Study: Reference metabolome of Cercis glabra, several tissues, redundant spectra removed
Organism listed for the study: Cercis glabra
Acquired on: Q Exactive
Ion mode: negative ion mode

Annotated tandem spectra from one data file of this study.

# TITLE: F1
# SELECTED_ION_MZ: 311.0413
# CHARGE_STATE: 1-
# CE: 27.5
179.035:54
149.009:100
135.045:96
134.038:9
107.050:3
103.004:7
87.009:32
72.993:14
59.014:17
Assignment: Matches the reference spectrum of caftaric acid. Formula C13H12O9, ion [M-H]-, structure O=C(C=Cc1ccc(O)c(O)c1)OC(C(=O)O)C(O)C(=O)O.
Peak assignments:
  59.014: C2H3O2- acetate or sugar cross-ring ion
  72.993: C2HO3-
  87.009: C3H3O3-
  103.004: C3H3O4-
  107.050: C7H7O-
  135.045: C8H7O2- from *C=Cc1ccc(O)c(O)c1
  149.009: C4H5O6- from *OC(C(=O)O)C(O)C(=O)O
  179.035: C9H7O4- caffeate

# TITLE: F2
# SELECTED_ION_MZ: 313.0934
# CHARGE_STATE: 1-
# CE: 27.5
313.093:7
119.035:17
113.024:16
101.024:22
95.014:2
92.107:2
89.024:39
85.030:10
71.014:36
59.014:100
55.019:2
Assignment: C14H17O8-; most likely C14H18O8 as [M-H]-. No structure assigned. Likely class: Organooxygen compounds.
Peak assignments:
  59.014: C2H3O2-
  71.014: C3H3O2-
  85.030: C4H5O2-
  89.024: C3H5O3-
  101.024: C4H5O3-
  113.024: C5H5O3-
  119.035: C4H7O4-
  313.093: precursor
Ranked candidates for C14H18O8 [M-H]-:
  0.18 Mandelic acid O-Glucopyranoside, O=C(O)C(OC1OC(CO)C(O)C(O)C1O)c1ccccc1
  0.03 O=C(O)c1ccccc1COC1OC(CO)C(O)C(O)C1O
  0.79 something else

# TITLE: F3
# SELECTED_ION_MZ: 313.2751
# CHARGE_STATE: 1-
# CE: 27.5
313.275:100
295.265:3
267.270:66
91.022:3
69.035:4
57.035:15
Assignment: Ion formula C19H37O3-; adduct and structure open.
Peak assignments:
  57.035: C3H5O-
  69.035: C4H5O-
  267.270: C18H35O-
  295.265: C19H35O2-
  313.275: precursor

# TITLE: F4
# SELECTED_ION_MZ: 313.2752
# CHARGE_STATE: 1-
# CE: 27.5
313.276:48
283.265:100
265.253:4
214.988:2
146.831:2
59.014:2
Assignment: Ion formula C19H37O3-; adduct and structure open.
Peak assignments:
  265.253: C18H33O-
  283.265: C18H35O2-
  313.276: precursor

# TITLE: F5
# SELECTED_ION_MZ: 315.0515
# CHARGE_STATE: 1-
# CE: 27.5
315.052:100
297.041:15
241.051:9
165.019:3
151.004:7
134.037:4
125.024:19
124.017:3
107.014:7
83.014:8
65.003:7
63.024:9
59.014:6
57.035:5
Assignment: Ion formula C16H11O7-; adduct and structure open.
Peak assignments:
  59.014: C2H3O2-
  63.024: C5H3-
  65.003: C4HO-
  83.014: C4H3O2-
  124.017: C6H4O3-•
  125.024: C6H5O3-
  134.037: C8H6O2-•
  165.019: C8H5O4-
  241.051: C14H9O4-
  297.041: C16H9O6-
  315.052: precursor

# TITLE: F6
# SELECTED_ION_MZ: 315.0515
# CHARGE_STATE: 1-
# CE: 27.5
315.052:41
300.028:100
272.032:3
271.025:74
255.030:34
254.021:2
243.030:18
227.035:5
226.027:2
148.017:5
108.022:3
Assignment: Level 2: 3-O-methylquercetin | C16H12O7 | [M-H]- | COc1c(-c2ccc(O)c(O)c2)oc2cc(O)cc(O)c2c1=O.
Peak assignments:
  227.035: C13H7O4-
  243.030: C13H7O5-
  300.028: C15H8O7-•
  315.052: precursor

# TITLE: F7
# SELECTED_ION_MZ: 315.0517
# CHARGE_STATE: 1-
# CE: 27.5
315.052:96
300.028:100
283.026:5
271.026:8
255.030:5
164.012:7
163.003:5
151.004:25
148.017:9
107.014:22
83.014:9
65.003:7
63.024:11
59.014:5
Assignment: [M-H]-, C16H12O7, c1c(O)cc(O)c2c(=O)c(O)c(-c3ccc(O)c(OC)c3)oc12, Isorhamnetin [level 2] The isomer Tamarixetin (COc1ccc(-c2oc3cc(O)cc(O)c3c(=O)c2O)cc1O) fits about as well.
Peak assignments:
  63.024: C5H3-
  65.003: C4HO-
  83.014: C4H3O2-
  300.028: C15H8O7-•
  315.052: precursor

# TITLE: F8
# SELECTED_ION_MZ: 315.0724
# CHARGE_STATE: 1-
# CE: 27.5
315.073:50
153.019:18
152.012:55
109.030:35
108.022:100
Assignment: C13H15O9-; most likely C13H16O9 as [M-H]-. No structure assigned. Likely class: Organooxygen compounds.
Peak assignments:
  108.022: C6H4O2-•
  109.030: C6H5O2-
  152.012: C7H4O4-•
  153.019: C7H5O4-
  315.073: precursor
Ranked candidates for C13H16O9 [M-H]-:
  0.15 gentisic acid 5-O-beta-glucoside, O=C(O)c1cc(OC2OC(CO)C(O)C(O)C2O)ccc1O
  0.04 Protocatechuic acid 4-O-beta-glucoside, O=C(O)c1ccc(OC2OC(CO)C(O)C(O)C2O)c(O)c1
  0.03 2,3-dihydroxybenzoic acid 3-O-glucoside, O=C(O)c1cccc(OC2OC(CO)C(O)C(O)C2O)c1O
  0.03 2,5-dihydroxybenzoic acid 2-O-glucoside, O=C(O)c1cc(O)ccc1OC1OC(CO)C(O)C(O)C1O
  0.75 something else

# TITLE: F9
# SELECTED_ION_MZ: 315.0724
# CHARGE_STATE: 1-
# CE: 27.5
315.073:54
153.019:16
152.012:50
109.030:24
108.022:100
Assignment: C13H15O9-; most likely C13H16O9 as [M-H]-. No structure assigned. Likely class: Organooxygen compounds.
Peak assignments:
  108.022: C6H4O2-•
  109.030: C6H5O2-
  152.012: C7H4O4-•
  153.019: C7H5O4-
  315.073: precursor
Ranked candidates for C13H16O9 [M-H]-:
  0.15 gentisic acid 5-O-beta-glucoside, O=C(O)c1cc(OC2OC(CO)C(O)C(O)C2O)ccc1O
  0.04 Protocatechuic acid 4-O-beta-glucoside, O=C(O)c1ccc(OC2OC(CO)C(O)C(O)C2O)c(O)c1
  0.03 2,3-dihydroxybenzoic acid 3-O-glucoside, O=C(O)c1cccc(OC2OC(CO)C(O)C(O)C2O)c1O
  0.03 2,5-dihydroxybenzoic acid 2-O-glucoside, O=C(O)c1cc(O)ccc1OC1OC(CO)C(O)C(O)C1O
  0.75 something else

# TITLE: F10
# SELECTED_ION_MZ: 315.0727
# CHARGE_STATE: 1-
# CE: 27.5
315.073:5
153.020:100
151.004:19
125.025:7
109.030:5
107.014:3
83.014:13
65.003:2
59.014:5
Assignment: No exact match. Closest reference: garcimangosone D, O=C(c1ccccc1)c1c(O)cc(O)cc1OC1OC(CO)C(O)C(O)C1O ([M-H]- 391.1035), shifted by -76.0313 (-C6H4). That gives C13H16O9 ([M-H]-). Treat the relationship as a lead only.
Peak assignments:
  59.014: C2H3O2-
  65.003: C4HO-
  83.014: C4H3O2-
  109.030: C6H5O2-
  125.025: C6H5O3-
  153.020: C7H5O4-
  315.073: precursor

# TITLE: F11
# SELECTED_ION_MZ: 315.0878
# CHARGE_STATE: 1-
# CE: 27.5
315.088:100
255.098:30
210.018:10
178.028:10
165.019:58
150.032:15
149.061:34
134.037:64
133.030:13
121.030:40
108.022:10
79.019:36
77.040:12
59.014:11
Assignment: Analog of 5,7-dihydroxy-2-(4-hydroxy-3-methoxyphenyl)-2,3-dihydrochromen-4-one (COc1cc(C2CC(=O)c3c(O)cc(O)cc3O2)ccc1O); mass difference +14.0157, +CH2. Ion C17H15O6-, neutral C17H16O6. Likely change: one more CH2 (methylated form or homolog). The link is tentative.
Peak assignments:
  77.040: C6H5-
  79.019: C5H3O-
  108.022: C6H4O2-•
  121.030: C7H5O2-
  133.030: C8H5O2-
  134.037: C8H6O2-•
  149.061: C9H9O2-
  150.032: C8H6O3-•
  165.019: C8H5O4-
  178.028: C9H6O4-•
  210.018: C9H6O6-•
  315.088: precursor

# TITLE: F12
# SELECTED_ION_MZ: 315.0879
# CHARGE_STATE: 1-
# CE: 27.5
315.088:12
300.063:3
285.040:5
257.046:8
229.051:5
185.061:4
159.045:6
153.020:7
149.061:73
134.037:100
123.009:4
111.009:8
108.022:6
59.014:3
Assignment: C17H15O6-; most likely C17H16O6 as [M-H]-. No structure assigned.
Peak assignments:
  111.009: C5H3O3-
  134.037: C8H6O2-•
  149.061: C9H9O2-
  153.020: C7H5O4-
  159.045: C10H7O2-
  229.051: C13H9O4-
  257.046: C14H9O5-
  285.040: C15H9O6-
  315.088: precursor

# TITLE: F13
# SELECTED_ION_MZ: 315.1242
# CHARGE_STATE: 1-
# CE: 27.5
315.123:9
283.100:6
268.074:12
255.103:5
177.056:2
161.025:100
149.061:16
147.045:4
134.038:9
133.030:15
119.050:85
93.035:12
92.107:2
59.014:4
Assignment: C18H19O5-; most likely C18H20O5 as [M-H]-. No structure assigned.
Peak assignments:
  93.035: C6H5O-
  119.050: C8H7O-
  133.030: C8H5O2-
  149.061: C9H9O2-
  161.025: C9H5O3-
  255.103: C16H15O3-
  268.074: C16H12O4-•
  315.123: precursor

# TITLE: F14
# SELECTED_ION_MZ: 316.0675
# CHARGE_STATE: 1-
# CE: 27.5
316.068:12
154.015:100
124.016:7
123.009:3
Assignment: C12H14NO9-; most likely C12H15NO9 as [M-H]-. No structure assigned.
Peak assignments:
  154.015: C6H4NO4-
  316.068: precursor
Ranked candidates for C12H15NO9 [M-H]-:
  0.07 O=[N+]([O-])c1ccc(O)c(OC2OC(CO)C(O)C(O)C2O)c1 (in silico)
  0.06 O=[N+]([O-])c1ccc(OC2OC(CO)C(O)C(O)C2O)c(O)c1 (in silico)
  0.87 something else

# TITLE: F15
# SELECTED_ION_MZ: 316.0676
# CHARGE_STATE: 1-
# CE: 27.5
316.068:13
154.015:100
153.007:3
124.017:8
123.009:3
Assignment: C12H14NO9-; most likely C12H15NO9 as [M-H]-. No structure assigned.
Peak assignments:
  154.015: C6H4NO4-
  316.068: precursor
Ranked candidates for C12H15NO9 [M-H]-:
  0.07 O=[N+]([O-])c1ccc(O)c(OC2OC(CO)C(O)C(O)C2O)c1 (in silico)
  0.06 O=[N+]([O-])c1ccc(OC2OC(CO)C(O)C(O)C2O)c(O)c1 (in silico)
  0.87 something else

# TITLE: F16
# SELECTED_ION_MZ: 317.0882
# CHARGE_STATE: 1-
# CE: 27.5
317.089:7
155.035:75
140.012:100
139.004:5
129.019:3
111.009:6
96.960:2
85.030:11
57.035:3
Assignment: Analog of 2-(3-hydroxy-5-methoxyphenoxy)-6-(hydroxymethyl)oxane-3,4,5-triol (COc1cc(O)cc(OC2OC(CO)C(O)C(O)C2O)c1); mass difference +15.9949, +O. Likely C13H18O9, observed as [M-H]-. Reads as an extra oxygen (hydroxylated or oxidized form). Treat the relationship as a lead only.
Peak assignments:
  85.030: C4H5O2-
  111.009: C5H3O3-
  129.019: C5H5O4-
  140.012: C6H4O4-•
  155.035: C7H7O4-
  317.089: precursor

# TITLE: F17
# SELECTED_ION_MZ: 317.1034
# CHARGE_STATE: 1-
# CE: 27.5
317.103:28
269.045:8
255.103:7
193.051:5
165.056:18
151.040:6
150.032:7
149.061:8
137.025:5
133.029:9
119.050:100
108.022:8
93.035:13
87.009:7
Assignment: C17H17O6-; most likely C17H18O6 as [M-H]-. No structure assigned.
Peak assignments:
  87.009: C3H3O3-
  93.035: C6H5O-
  119.050: C8H7O-
  133.029: C8H5O2-
  137.025: C7H5O3-
  149.061: C9H9O2-
  151.040: C8H7O3-
  165.056: C9H9O3-
  193.051: C10H9O4-
  255.103: C16H15O3-
  269.045: C15H9O5-
  317.103: precursor

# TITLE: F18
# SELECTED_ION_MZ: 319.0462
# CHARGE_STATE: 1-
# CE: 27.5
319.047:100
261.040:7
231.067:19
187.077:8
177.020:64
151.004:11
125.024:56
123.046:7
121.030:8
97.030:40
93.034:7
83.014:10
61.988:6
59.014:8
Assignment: C15H11O8-; most likely C15H12O8 as [M-H]-. No structure assigned.
Peak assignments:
  59.014: C2H3O2-
  83.014: C4H3O2-
  93.034: C6H5O-
  97.030: C5H5O2-
  121.030: C7H5O2-
  123.046: C7H7O2-
  125.024: C6H5O3-
  177.020: C9H5O4-
  187.077: C12H11O2-
  231.067: C13H11O4-
  261.040: C13H9O6-
  319.047: precursor
Ranked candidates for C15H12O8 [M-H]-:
  0.19 O=C(O)CC1OC(=O)C=C1C1CC(=O)c2c(O)cc(O)cc2O1
  0.17 O=C(O)CC1OC(=O)C=C1C1COc2cc(O)cc(O)c2C1=O
  0.06 O=C1c2c(O)cc(O)cc2OC(c2c(O)cc(O)cc2O)C1O
  0.05 O=C1c2c(O)cc(O)cc2OC(c2c(O)cccc2O)C1(O)O
  0.53 something else

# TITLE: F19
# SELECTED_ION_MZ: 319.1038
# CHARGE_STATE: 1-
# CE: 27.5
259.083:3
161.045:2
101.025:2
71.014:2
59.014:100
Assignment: Ion formula C13H19O9-; adduct and structure open.
Peak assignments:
  59.014: C2H3O2-
Ranked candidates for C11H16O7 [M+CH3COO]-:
  0.10 beta-Furfuryl-beta-glucoside, OCC1OC(OCc2ccoc2)C(O)C(O)C1O
  0.90 something else

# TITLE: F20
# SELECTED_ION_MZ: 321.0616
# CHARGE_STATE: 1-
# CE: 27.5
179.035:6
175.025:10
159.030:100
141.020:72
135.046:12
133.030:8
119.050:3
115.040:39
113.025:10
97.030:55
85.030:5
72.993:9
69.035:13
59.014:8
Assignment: Ion formula C15H13O8-; adduct and structure open.
Peak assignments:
  59.014: C2H3O2-
  69.035: C4H5O-
  72.993: C2HO3-
  85.030: C4H5O2-
  97.030: C5H5O2-
  113.025: C5H5O3-
  115.040: C5H7O3-
  133.030: C8H5O2-
  135.046: C8H7O2-
  141.020: C6H5O4-
  159.030: C6H7O5-
  175.025: C6H7O6-
  179.035: C9H7O4-
